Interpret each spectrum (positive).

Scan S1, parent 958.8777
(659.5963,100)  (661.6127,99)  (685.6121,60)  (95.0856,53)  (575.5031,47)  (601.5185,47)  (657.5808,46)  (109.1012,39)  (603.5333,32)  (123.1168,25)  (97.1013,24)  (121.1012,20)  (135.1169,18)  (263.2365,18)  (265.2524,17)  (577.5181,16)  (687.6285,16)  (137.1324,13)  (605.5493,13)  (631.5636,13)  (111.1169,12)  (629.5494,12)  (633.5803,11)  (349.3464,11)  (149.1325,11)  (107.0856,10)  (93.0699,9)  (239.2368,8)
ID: [M+NH4]+ of TG 58:3, C61H112O6 (rule-based lipid annotation). Sum composition; the individual chains are not resolved. Elutes at 72.9 min.
Peaks:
- 93.0699 C7H9+
- 95.0856 C7H11+
- 97.1013 C7H13+
- 107.0856 C8H11+
- 109.1012 C8H13+
- 111.1169 C8H15+
- 121.1012 C9H13+
- 123.1168 C9H15+
- 135.1169 C10H15+
- 137.1324 C10H17+
- 149.1325 C11H17+
- 239.2368 C16H31O+
- 263.2365 C18H31O+
- 265.2524 C18H33O+
- 349.3464 C24H45O+
- 575.5031 C37H67O4+
- 577.5181 C37H69O4+
- 601.5185 C39H69O4+
- 603.5333 C39H71O4+
- 605.5493 C39H73O4+
- 629.5494 C41H73O4+
- 631.5636 C41H75O4+
- 633.5803 C41H77O4+
- 657.5808 C43H77O4+
- 659.5963 C43H79O4+
- 661.6127 C43H81O4+
- 685.6121 C45H81O4+
- 687.6285 C45H83O4+

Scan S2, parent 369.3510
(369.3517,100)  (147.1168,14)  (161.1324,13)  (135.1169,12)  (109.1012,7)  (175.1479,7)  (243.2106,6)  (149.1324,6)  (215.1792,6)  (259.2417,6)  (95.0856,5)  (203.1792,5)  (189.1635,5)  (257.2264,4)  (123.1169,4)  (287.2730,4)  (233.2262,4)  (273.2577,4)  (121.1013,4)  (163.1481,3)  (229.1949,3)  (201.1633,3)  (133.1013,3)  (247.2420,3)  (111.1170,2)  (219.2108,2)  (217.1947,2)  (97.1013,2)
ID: Ion formula C27H45+; adduct and structure open. Likely class: Steroids and steroid derivatives. Elutes at 72.4 min.
Peaks:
- 95.0856 C7H11+
- 97.1013 C7H13+
- 109.1012 C8H13+
- 111.1170 C8H15+
- 121.1013 C9H13+
- 123.1169 C9H15+
- 133.1013 C10H13+
- 135.1169 C10H15+
- 147.1168 C11H15+
- 149.1324 C11H17+
- 161.1324 C12H17+
- 163.1481 C12H19+
- 175.1479 C13H19+
- 189.1635 C14H21+
- 201.1633 C15H21+
- 203.1792 C15H23+
- 215.1792 C16H23+
- 217.1947 C16H25+
- 219.2108 C16H27+
- 229.1949 C17H25+
- 233.2262 C17H29+
- 243.2106 C18H27+
- 247.2420 C18H31+
- 257.2264 C19H29+
- 259.2417 C19H31+
- 273.2577 C20H33+ loss of C7H12
- 287.2730 C21H35+ loss of C6H10
- 369.3517 C27H45+ (precursor)

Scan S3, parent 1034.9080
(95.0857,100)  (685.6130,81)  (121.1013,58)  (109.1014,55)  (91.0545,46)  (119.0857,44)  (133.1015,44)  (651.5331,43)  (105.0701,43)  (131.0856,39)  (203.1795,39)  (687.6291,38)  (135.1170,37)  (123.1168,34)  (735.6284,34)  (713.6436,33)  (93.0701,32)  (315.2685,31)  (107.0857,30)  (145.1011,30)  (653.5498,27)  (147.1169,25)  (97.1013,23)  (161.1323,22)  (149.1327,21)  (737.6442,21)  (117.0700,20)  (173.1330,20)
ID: Best ion formula, uncertain: C67H120NO6+. Elutes at 72.7 min.
Peaks:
- 91.0545 C7H7+
- 93.0701 C7H9+
- 95.0857 C7H11+
- 97.1013 C7H13+
- 105.0701 C8H9+
- 107.0857 C8H11+
- 109.1014 C8H13+
- 117.0700 C9H9+
- 119.0857 C9H11+
- 121.1013 C9H13+
- 123.1168 C9H15+
- 131.0856 C10H11+
- 133.1015 C10H13+
- 135.1170 C10H15+
- 145.1011 C11H13+
- 147.1169 C11H15+
- 149.1327 C11H17+
- 161.1323 C12H17+
- 173.1330 C13H17+
- 203.1795 C15H23+
- 315.2685 C22H35O+
- 651.5331 C43H71O4+
- 653.5498 C43H73O4+
- 685.6130 C45H81O4+
- 687.6291 C45H83O4+
- 713.6436 C47H85O4+
- 735.6284 C49H83O4+
- 737.6442 C49H85O4+

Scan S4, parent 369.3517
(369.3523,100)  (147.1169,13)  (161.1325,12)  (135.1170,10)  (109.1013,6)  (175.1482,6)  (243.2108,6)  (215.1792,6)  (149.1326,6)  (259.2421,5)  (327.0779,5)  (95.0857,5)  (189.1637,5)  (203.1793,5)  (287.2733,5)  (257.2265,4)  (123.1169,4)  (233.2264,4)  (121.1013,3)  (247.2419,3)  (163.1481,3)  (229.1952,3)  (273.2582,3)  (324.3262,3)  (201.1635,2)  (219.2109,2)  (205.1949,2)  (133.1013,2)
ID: Ion formula C27H45+; adduct and structure open. Likely class: Steroids and steroid derivatives. Elutes at 77.6 min.
Peaks:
- 95.0857 C7H11+
- 109.1013 C8H13+
- 121.1013 C9H13+
- 123.1169 C9H15+
- 133.1013 C10H13+
- 135.1170 C10H15+
- 147.1169 C11H15+
- 149.1326 C11H17+
- 161.1325 C12H17+
- 163.1481 C12H19+
- 175.1482 C13H19+
- 189.1637 C14H21+
- 201.1635 C15H21+
- 203.1793 C15H23+
- 205.1949 C15H25+
- 215.1792 C16H23+
- 219.2109 C16H27+
- 229.1952 C17H25+
- 233.2264 C17H29+
- 243.2108 C18H27+
- 247.2419 C18H31+
- 257.2265 C19H29+
- 259.2421 C19H31+
- 273.2582 C20H33+ loss of C7H12
- 287.2733 C21H35+ loss of C6H10
- 369.3523 C27H45+ (precursor)

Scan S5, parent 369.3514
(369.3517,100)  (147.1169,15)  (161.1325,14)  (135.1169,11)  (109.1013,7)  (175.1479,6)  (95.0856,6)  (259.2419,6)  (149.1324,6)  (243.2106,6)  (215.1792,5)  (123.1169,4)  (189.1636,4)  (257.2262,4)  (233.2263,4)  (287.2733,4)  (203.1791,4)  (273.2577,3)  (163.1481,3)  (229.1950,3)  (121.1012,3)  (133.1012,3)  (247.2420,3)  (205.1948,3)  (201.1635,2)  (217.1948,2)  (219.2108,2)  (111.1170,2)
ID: Ion formula C27H45+; adduct and structure open. Likely class: Steroids and steroid derivatives. Elutes at 74.5 min.
Peaks:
- 95.0856 C7H11+
- 109.1013 C8H13+
- 111.1170 C8H15+
- 121.1012 C9H13+
- 123.1169 C9H15+
- 133.1012 C10H13+
- 135.1169 C10H15+
- 147.1169 C11H15+
- 149.1324 C11H17+
- 161.1325 C12H17+
- 163.1481 C12H19+
- 175.1479 C13H19+
- 189.1636 C14H21+
- 201.1635 C15H21+
- 203.1791 C15H23+
- 205.1948 C15H25+
- 215.1792 C16H23+
- 217.1948 C16H25+
- 219.2108 C16H27+
- 229.1950 C17H25+
- 233.2263 C17H29+
- 243.2106 C18H27+
- 247.2420 C18H31+
- 257.2262 C19H29+
- 259.2419 C19H31+
- 273.2577 C20H33+ loss of C7H12
- 287.2733 C21H35+ loss of C6H10
- 369.3517 C27H45+ (precursor)

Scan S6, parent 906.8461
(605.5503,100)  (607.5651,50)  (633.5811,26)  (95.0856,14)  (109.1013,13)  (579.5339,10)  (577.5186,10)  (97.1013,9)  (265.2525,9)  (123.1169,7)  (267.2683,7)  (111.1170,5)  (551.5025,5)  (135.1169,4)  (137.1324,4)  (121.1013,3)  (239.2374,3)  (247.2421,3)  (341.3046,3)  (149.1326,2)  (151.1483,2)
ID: triacylglycerol; TG 54:1; C57H108O6; [M+NH4]+. Only the total of carbons and double bonds is known. Elutes at 72.6 min.
Peaks:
- 95.0856 C7H11+
- 97.1013 C7H13+
- 109.1013 C8H13+
- 111.1170 C8H15+
- 123.1169 C9H15+
- 135.1169 C10H15+
- 137.1324 C10H17+
- 265.2525 C18H33O+
- 267.2683 C18H35O+
- 551.5025 C35H67O4+
- 577.5186 C37H69O4+
- 579.5339 C37H71O4+
- 605.5503 C39H73O4+
- 607.5651 C39H75O4+
- 633.5811 C41H77O4+

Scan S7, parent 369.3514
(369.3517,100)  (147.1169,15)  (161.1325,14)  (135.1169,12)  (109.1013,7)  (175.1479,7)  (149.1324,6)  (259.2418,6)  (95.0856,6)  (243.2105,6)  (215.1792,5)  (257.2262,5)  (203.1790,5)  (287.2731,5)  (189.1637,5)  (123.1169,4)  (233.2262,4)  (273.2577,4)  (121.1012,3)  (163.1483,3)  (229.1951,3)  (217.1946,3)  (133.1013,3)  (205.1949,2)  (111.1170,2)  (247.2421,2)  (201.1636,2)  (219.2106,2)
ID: Ion formula C27H45+; adduct and structure open. Likely class: Steroids and steroid derivatives. Elutes at 73.5 min.
Peaks:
- 95.0856 C7H11+
- 109.1013 C8H13+
- 111.1170 C8H15+
- 121.1012 C9H13+
- 123.1169 C9H15+
- 133.1013 C10H13+
- 135.1169 C10H15+
- 147.1169 C11H15+
- 149.1324 C11H17+
- 161.1325 C12H17+
- 163.1483 C12H19+
- 175.1479 C13H19+
- 189.1637 C14H21+
- 201.1636 C15H21+
- 203.1790 C15H23+
- 205.1949 C15H25+
- 215.1792 C16H23+
- 217.1946 C16H25+
- 219.2106 C16H27+
- 229.1951 C17H25+
- 233.2262 C17H29+
- 243.2105 C18H27+
- 247.2421 C18H31+
- 257.2262 C19H29+
- 259.2418 C19H31+
- 273.2577 C20H33+ loss of C7H12
- 287.2731 C21H35+ loss of C6H10
- 369.3517 C27H45+ (precursor)

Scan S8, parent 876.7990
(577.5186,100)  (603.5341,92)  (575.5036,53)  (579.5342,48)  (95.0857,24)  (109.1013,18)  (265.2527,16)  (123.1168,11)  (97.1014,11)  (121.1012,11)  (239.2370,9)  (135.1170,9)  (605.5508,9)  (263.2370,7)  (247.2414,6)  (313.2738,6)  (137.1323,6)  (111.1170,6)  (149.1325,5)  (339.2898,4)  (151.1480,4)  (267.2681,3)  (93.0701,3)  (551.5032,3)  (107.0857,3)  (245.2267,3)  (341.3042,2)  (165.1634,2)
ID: Lipid: TG 52:2 (C55H102O6, [M+NH4]+). Elutes at 71.6 min.
Peaks:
- 95.0857 C7H11+
- 97.1014 C7H13+
- 109.1013 C8H13+
- 111.1170 C8H15+
- 121.1012 C9H13+
- 123.1168 C9H15+
- 135.1170 C10H15+
- 137.1323 C10H17+
- 149.1325 C11H17+
- 239.2370 C16H31O+
- 247.2414 C18H31+
- 263.2370 C18H31O+
- 265.2527 C18H33O+
- 313.2738 C19H37O3+
- 339.2898 C21H39O3+
- 575.5036 C37H67O4+
- 577.5186 C37H69O4+
- 579.5342 C37H71O4+
- 603.5341 C39H71O4+
- 605.5508 C39H73O4+

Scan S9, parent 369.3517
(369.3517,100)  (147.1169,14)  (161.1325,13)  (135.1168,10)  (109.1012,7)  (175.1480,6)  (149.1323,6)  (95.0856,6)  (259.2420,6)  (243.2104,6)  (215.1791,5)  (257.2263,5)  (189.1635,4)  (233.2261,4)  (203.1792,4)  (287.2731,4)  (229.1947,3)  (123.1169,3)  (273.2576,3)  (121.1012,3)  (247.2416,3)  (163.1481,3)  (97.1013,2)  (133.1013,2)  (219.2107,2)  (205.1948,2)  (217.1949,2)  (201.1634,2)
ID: Ion formula C27H45+; adduct and structure open. Likely class: Steroids and steroid derivatives. Elutes at 75.6 min.
Peaks:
- 95.0856 C7H11+
- 97.1013 C7H13+
- 109.1012 C8H13+
- 121.1012 C9H13+
- 123.1169 C9H15+
- 133.1013 C10H13+
- 135.1168 C10H15+
- 147.1169 C11H15+
- 149.1323 C11H17+
- 161.1325 C12H17+
- 163.1481 C12H19+
- 175.1480 C13H19+
- 189.1635 C14H21+
- 201.1634 C15H21+
- 203.1792 C15H23+
- 205.1948 C15H25+
- 215.1791 C16H23+
- 217.1949 C16H25+
- 219.2107 C16H27+
- 229.1947 C17H25+
- 233.2261 C17H29+
- 243.2104 C18H27+
- 247.2416 C18H31+
- 257.2263 C19H29+
- 259.2420 C19H31+
- 273.2576 C20H33+ loss of C7H12
- 287.2731 C21H35+ loss of C6H10
- 369.3517 C27H45+ (precursor)

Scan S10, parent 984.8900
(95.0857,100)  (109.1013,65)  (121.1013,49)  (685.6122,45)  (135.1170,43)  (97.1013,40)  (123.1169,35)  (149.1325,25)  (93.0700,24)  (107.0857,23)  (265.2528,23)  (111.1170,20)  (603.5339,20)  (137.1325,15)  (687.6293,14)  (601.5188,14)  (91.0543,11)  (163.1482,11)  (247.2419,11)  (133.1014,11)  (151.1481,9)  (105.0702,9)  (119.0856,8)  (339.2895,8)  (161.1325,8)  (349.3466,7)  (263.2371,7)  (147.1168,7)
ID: triacylglycerol; TG 60:4; C63H114O6; [M+NH4]+. Elutes at 72.7 min.
Peaks:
- 91.0543 C7H7+
- 93.0700 C7H9+
- 95.0857 C7H11+
- 97.1013 C7H13+
- 105.0702 C8H9+
- 107.0857 C8H11+
- 109.1013 C8H13+
- 111.1170 C8H15+
- 119.0856 C9H11+
- 121.1013 C9H13+
- 123.1169 C9H15+
- 133.1014 C10H13+
- 135.1170 C10H15+
- 137.1325 C10H17+
- 147.1168 C11H15+
- 149.1325 C11H17+
- 151.1481 C11H19+
- 161.1325 C12H17+
- 163.1482 C12H19+
- 247.2419 C18H31+
- 263.2371 C18H31O+
- 265.2528 C18H33O+
- 339.2895 C21H39O3+
- 349.3466 C24H45O+
- 601.5188 C39H69O4+
- 603.5339 C39H71O4+
- 685.6122 C45H81O4+
- 687.6293 C45H83O4+

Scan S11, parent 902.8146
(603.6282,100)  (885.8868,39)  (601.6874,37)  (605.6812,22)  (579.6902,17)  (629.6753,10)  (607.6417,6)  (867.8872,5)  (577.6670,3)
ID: Ion formula C57H108NO6+; adduct and structure open. Elutes at 71.9 min.
Peaks:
- 607.6417 C41H83O2+

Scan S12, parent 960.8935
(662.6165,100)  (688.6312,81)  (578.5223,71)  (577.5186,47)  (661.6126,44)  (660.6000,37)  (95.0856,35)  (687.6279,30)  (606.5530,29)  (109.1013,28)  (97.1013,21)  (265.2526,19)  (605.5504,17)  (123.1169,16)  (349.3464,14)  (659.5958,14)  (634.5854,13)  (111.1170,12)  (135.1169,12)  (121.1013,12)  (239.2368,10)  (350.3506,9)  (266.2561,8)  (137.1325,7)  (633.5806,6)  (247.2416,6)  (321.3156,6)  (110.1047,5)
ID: Lipid: TG 58:2 (C61H114O6, [M+NH4]+). Only the total of carbons and double bonds is known. Elutes at 73.2 min.
Peaks:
- 95.0856 C7H11+
- 97.1013 C7H13+
- 109.1013 C8H13+
- 111.1170 C8H15+
- 121.1013 C9H13+
- 123.1169 C9H15+
- 135.1169 C10H15+
- 137.1325 C10H17+
- 239.2368 C16H31O+
- 247.2416 C18H31+
- 265.2526 C18H33O+
- 321.3156 C22H41O+
- 349.3464 C24H45O+
- 577.5186 C37H69O4+
- 605.5504 C39H73O4+
- 633.5806 C41H77O4+
- 659.5958 C43H79O4+
- 661.6126 C43H81O4+
- 687.6279 C45H83O4+

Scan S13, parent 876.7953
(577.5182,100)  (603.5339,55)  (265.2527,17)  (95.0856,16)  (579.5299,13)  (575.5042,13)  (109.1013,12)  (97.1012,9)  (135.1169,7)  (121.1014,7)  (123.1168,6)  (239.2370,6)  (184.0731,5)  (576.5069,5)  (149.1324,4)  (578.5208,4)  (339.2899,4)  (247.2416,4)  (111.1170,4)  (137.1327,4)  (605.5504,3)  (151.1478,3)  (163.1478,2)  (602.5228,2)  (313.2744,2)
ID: Lipid: TG 52:2 (C55H102O6, [M+NH4]+). Elutes at 73.1 min.
Peaks:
- 95.0856 C7H11+
- 97.1012 C7H13+
- 109.1013 C8H13+
- 121.1014 C9H13+
- 123.1168 C9H15+
- 135.1169 C10H15+
- 149.1324 C11H17+
- 239.2370 C16H31O+
- 247.2416 C18H31+
- 265.2527 C18H33O+
- 339.2899 C21H39O3+
- 575.5042 C37H67O4+
- 577.5182 C37H69O4+
- 603.5339 C39H71O4+

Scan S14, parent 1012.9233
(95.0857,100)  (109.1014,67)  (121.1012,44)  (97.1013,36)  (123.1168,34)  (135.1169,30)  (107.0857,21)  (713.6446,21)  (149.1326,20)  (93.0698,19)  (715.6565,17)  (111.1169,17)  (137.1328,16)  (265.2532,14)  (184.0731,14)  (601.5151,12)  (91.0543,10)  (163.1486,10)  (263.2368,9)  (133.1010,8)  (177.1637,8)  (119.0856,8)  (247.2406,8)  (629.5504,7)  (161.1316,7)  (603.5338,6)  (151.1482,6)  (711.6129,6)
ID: Lipid: TG 62:4 (C65H118O6, [M+NH4]+). Elutes at 73.4 min.
Peaks:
- 91.0543 C7H7+
- 93.0698 C7H9+
- 95.0857 C7H11+
- 97.1013 C7H13+
- 107.0857 C8H11+
- 109.1014 C8H13+
- 111.1169 C8H15+
- 119.0856 C9H11+
- 121.1012 C9H13+
- 123.1168 C9H15+
- 133.1010 C10H13+
- 135.1169 C10H15+
- 137.1328 C10H17+
- 149.1326 C11H17+
- 151.1482 C11H19+
- 161.1316 C12H17+
- 163.1486 C12H19+
- 177.1637 C13H21+
- 247.2406 C18H31+
- 263.2368 C18H31O+
- 265.2532 C18H33O+
- 601.5151 C39H69O4+
- 603.5338 C39H71O4+
- 629.5504 C41H73O4+
- 713.6446 C47H85O4+
- 715.6565 C47H87O4+

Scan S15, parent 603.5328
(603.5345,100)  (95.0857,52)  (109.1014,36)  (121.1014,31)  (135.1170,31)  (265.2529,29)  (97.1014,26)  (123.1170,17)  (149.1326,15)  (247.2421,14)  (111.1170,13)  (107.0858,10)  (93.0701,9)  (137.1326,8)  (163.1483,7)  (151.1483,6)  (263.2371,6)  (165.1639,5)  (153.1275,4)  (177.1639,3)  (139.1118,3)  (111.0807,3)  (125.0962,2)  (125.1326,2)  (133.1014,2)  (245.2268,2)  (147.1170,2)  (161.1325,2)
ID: Likely formula C39H72O5 ([M+H-H2O]+, ion C39H71O4+). Likely class: Glycerolipids. Elutes at 71.5 min.
Peaks:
- 93.0701 C7H9+
- 95.0857 C7H11+
- 97.1014 C7H13+
- 107.0858 C8H11+
- 109.1014 C8H13+
- 111.0807 C7H11O+
- 111.1170 C8H15+
- 121.1014 C9H13+
- 123.1170 C9H15+
- 125.0962 C8H13O+
- 125.1326 C9H17+
- 133.1014 C10H13+
- 135.1170 C10H15+
- 137.1326 C10H17+
- 139.1118 C9H15O+
- 149.1326 C11H17+
- 151.1483 C11H19+
- 153.1275 C10H17O+
- 163.1483 C12H19+
- 165.1639 C12H21+
- 177.1639 C13H21+
- 245.2268 C18H29+
- 247.2421 C18H31+
- 263.2371 C18H31O+
- 265.2529 C18H33O+
- 603.5345 C39H71O4+ (precursor)

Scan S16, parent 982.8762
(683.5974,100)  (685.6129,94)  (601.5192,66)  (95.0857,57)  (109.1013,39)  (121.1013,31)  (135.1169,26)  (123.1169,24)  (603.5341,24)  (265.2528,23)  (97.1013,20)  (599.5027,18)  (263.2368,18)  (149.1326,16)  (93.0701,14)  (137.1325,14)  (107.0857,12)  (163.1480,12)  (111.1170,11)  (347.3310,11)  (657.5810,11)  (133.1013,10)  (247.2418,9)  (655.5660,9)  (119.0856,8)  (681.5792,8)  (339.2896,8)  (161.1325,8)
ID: Level 3: TG 60:5 | C63H112O6 | [M+NH4]+. Sum composition; the individual chains are not resolved. Elutes at 72.2 min.
Peaks:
- 93.0701 C7H9+
- 95.0857 C7H11+
- 97.1013 C7H13+
- 107.0857 C8H11+
- 109.1013 C8H13+
- 111.1170 C8H15+
- 119.0856 C9H11+
- 121.1013 C9H13+
- 123.1169 C9H15+
- 133.1013 C10H13+
- 135.1169 C10H15+
- 137.1325 C10H17+
- 149.1326 C11H17+
- 161.1325 C12H17+
- 163.1480 C12H19+
- 247.2418 C18H31+
- 263.2368 C18H31O+
- 265.2528 C18H33O+
- 339.2896 C21H39O3+
- 347.3310 C24H43O+
- 599.5027 C39H67O4+
- 601.5192 C39H69O4+
- 603.5341 C39H71O4+
- 655.5660 C43H75O4+
- 657.5810 C43H77O4+
- 681.5792 C45H77O4+
- 683.5974 C45H79O4+
- 685.6129 C45H81O4+

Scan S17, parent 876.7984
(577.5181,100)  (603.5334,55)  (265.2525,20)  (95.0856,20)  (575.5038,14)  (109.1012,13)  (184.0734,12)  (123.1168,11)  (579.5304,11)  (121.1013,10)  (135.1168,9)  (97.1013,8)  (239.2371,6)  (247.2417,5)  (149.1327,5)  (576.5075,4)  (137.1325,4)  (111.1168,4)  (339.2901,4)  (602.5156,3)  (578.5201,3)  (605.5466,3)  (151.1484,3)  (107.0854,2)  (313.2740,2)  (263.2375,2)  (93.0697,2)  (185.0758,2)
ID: [M+NH4]+ of TG 52:2, C55H102O6 (rule-based lipid annotation). Elutes at 76.6 min.
Peaks:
- 95.0856 C7H11+
- 97.1013 C7H13+
- 109.1012 C8H13+
- 111.1168 C8H15+
- 121.1013 C9H13+
- 123.1168 C9H15+
- 135.1168 C10H15+
- 137.1325 C10H17+
- 149.1327 C11H17+
- 239.2371 C16H31O+
- 247.2417 C18H31+
- 265.2525 C18H33O+
- 575.5038 C37H67O4+
- 577.5181 C37H69O4+
- 603.5334 C39H71O4+

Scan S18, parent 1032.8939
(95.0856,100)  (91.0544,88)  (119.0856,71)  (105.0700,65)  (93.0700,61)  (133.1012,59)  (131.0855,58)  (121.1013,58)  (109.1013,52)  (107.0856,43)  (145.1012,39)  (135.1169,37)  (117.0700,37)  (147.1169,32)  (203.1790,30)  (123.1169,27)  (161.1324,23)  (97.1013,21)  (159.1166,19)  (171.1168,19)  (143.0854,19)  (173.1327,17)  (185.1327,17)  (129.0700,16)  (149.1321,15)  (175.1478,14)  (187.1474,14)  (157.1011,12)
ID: Likely formula C67H114O6 ([M+NH4]+, ion C67H118NO6+). Likely class: Glycerolipids. Elutes at 72.2 min.
Peaks:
- 91.0544 C7H7+
- 93.0700 C7H9+
- 95.0856 C7H11+
- 97.1013 C7H13+
- 105.0700 C8H9+
- 107.0856 C8H11+
- 109.1013 C8H13+
- 117.0700 C9H9+
- 119.0856 C9H11+
- 121.1013 C9H13+
- 123.1169 C9H15+
- 129.0700 C10H9+
- 131.0855 C10H11+
- 133.1012 C10H13+
- 135.1169 C10H15+
- 143.0854 C11H11+
- 145.1012 C11H13+
- 147.1169 C11H15+
- 149.1321 C11H17+
- 157.1011 C12H13+
- 159.1166 C12H15+
- 161.1324 C12H17+
- 171.1168 C13H15+
- 173.1327 C13H17+
- 175.1478 C13H19+
- 185.1327 C14H17+
- 187.1474 C14H19+
- 203.1790 C15H23+

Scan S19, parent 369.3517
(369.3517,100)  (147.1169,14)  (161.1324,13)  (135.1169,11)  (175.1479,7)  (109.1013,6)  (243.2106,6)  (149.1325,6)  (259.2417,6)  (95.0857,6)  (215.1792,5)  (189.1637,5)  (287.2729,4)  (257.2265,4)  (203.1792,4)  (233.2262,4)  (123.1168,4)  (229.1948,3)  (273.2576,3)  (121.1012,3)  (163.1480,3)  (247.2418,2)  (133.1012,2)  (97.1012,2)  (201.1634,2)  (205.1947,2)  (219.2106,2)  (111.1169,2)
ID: Ion formula C27H45+; adduct and structure open. Likely class: Steroids and steroid derivatives. Elutes at 76.6 min.
Peaks:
- 95.0857 C7H11+
- 97.1012 C7H13+
- 109.1013 C8H13+
- 111.1169 C8H15+
- 121.1012 C9H13+
- 123.1168 C9H15+
- 133.1012 C10H13+
- 135.1169 C10H15+
- 147.1169 C11H15+
- 149.1325 C11H17+
- 161.1324 C12H17+
- 163.1480 C12H19+
- 175.1479 C13H19+
- 189.1637 C14H21+
- 201.1634 C15H21+
- 203.1792 C15H23+
- 205.1947 C15H25+
- 215.1792 C16H23+
- 219.2106 C16H27+
- 229.1948 C17H25+
- 233.2262 C17H29+
- 243.2106 C18H27+
- 247.2418 C18H31+
- 257.2265 C19H29+
- 259.2417 C19H31+
- 273.2576 C20H33+ loss of C7H12
- 287.2729 C21H35+ loss of C6H10
- 369.3517 C27H45+ (precursor)

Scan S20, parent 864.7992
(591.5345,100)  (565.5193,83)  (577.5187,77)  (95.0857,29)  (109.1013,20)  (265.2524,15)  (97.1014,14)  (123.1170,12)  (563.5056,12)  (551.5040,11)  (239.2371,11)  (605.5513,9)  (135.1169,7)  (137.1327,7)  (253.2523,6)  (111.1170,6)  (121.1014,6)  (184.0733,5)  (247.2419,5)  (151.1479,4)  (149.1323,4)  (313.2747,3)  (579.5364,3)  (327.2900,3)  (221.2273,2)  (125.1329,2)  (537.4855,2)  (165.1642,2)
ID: triacylglycerol; TG 51:1; C54H102O6; [M+NH4]+. Only the total of carbons and double bonds is known. Elutes at 71.7 min.
Peaks:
- 95.0857 C7H11+
- 97.1014 C7H13+
- 109.1013 C8H13+
- 111.1170 C8H15+
- 121.1014 C9H13+
- 123.1170 C9H15+
- 135.1169 C10H15+
- 137.1327 C10H17+
- 239.2371 C16H31O+
- 247.2419 C18H31+
- 253.2523 C17H33O+
- 265.2524 C18H33O+
- 551.5040 C35H67O4+
- 563.5056 C36H67O4+
- 565.5193 C36H69O4+
- 577.5187 C37H69O4+
- 591.5345 C38H71O4+
- 605.5513 C39H73O4+

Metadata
Source: Mus musculus; MERS coronavirus
Instrument: LTQ Orbitrap Velos
Time: day 7
Method: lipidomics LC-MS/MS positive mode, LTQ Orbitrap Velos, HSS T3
Dose: 5x10^6 pfu
Material: lung
Strain: C57BL/6J-hDPP4
Treatment: icMERS-CoV MA1 infection, 5x10^6 pfu
Project: Mouse lung lipidome response to an icMERS coronavirus MM001
Repository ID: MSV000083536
